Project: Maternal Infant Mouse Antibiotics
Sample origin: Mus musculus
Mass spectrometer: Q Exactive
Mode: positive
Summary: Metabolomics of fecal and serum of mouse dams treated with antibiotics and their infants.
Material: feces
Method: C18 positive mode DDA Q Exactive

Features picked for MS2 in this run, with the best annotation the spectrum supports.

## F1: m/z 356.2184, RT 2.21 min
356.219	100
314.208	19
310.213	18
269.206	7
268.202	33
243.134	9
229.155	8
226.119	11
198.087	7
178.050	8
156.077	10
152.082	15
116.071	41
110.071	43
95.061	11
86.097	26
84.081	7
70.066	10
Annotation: Tentative composition C17H30N3O5+.
Fragment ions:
- 356.219: precursor
- 314.208: C15H28N3O4+ (C2H2O lost)
- 310.213: C16H28N3O3+ (CH2O2 lost)
- 268.202: C14H26N3O2+ (C3H4O3 lost)
- 243.134: C11H19N2O4+
- 229.155: C11H21N2O3+
- 226.119: C10H16N3O3+
- 198.087: C8H12N3O3+
- 178.050: C9H8NO3+
- 156.077: C6H10N3O2+
- 152.082: C7H10N3O+
- 116.071: C5H10NO2+
- 110.071: C5H8N3+
- 95.061: C5H7N2+
- 86.097: C5H12N+
- 84.081: C5H10N+
- 70.066: C4H8N+
Structure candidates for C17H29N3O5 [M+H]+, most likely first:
- N(alpha)-acetyl-N(tele)-(1,4-dihydroxynonan-3-yl)-histidine, CCCCCC(O)C(CCO)n1cnc(CC(NC(C)=O)C(=O)O)c1, p=0.40
- not listed, p=0.60

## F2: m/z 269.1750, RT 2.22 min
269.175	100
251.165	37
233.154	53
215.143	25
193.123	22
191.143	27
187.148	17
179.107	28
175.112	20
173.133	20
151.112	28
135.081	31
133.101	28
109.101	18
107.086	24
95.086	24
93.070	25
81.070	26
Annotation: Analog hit: Verrucarol | CC1=CC2OC3CC(O)C(C)(C2(CO)CC1)C31CO1 | [M+H]+ | delta +2.0157 | +H2. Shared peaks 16, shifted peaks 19. That gives C15H24O4 ([M+H]+). The scaffold is a hypothesis.
Fragment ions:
- 269.175: precursor
- 251.165: C15H23O3+ (H2O lost)
- 233.154: C15H21O2+ (2 H2O lost)
- 215.143: C15H19O+ (3 H2O lost)
- 191.143: C13H19O+ (C2H6O3 lost)
- 187.148: C14H19+ (CH6O4 lost)
- 175.112: C12H15O+ (C3H10O3 lost)
- 173.133: C13H17+ (C2H8O4 lost)
- 135.081: C9H11O+
- 133.101: C10H13+
- 109.101: C8H13+
- 107.086: C8H11+
- 95.086: C7H11+
- 93.070: C7H9+
- 81.070: C6H9+

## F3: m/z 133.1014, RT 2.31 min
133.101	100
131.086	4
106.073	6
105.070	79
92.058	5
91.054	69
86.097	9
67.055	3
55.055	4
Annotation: Precursor ion composition C10H13+; no structure assigned.
Fragment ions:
- 133.101: precursor
- 105.070: C8H9+ (C2H4 lost)
- 91.054: C7H7+ (C3H6 lost)
- 67.055: C5H7+ (C5H6 lost)
- 55.055: C4H7+ (C6H6 lost)

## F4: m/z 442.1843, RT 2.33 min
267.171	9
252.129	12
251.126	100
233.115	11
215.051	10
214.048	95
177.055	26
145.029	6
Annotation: No annotation.

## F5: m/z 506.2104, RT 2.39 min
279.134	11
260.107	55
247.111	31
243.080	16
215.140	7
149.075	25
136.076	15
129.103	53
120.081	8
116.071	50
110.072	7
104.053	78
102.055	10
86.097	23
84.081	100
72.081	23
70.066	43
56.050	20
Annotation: C20H36N5O6S2+; most likely C20H35N5O6S2 as [M+H]+. No structure assigned. Class: Carboxylic acids and derivatives.
Fragment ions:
- 279.134: C14H19N2O4+
- 215.140: C10H19N2O3+
- 149.075: C5H13N2OS+
- 136.076: C8H10NO+
- 129.103: C6H13N2O+
- 120.081: C8H10N+
- 116.071: C5H10NO2+
- 110.072: C5H8N3+
- 104.053: C4H10NS+
- 102.055: C4H8NO2+
- 86.097: C5H12N+
- 84.081: C5H10N+
- 72.081: C4H10N+
- 70.066: C4H8N+
- 56.050: C3H6N+
Structure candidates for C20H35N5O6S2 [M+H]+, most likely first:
- CSCCC(N)C(=O)NC(CCC(N)=O)C(=O)NC(CCSC)C(=O)N1CCCC1C(=O)O (in silico), p=0.17
- not listed, p=0.83
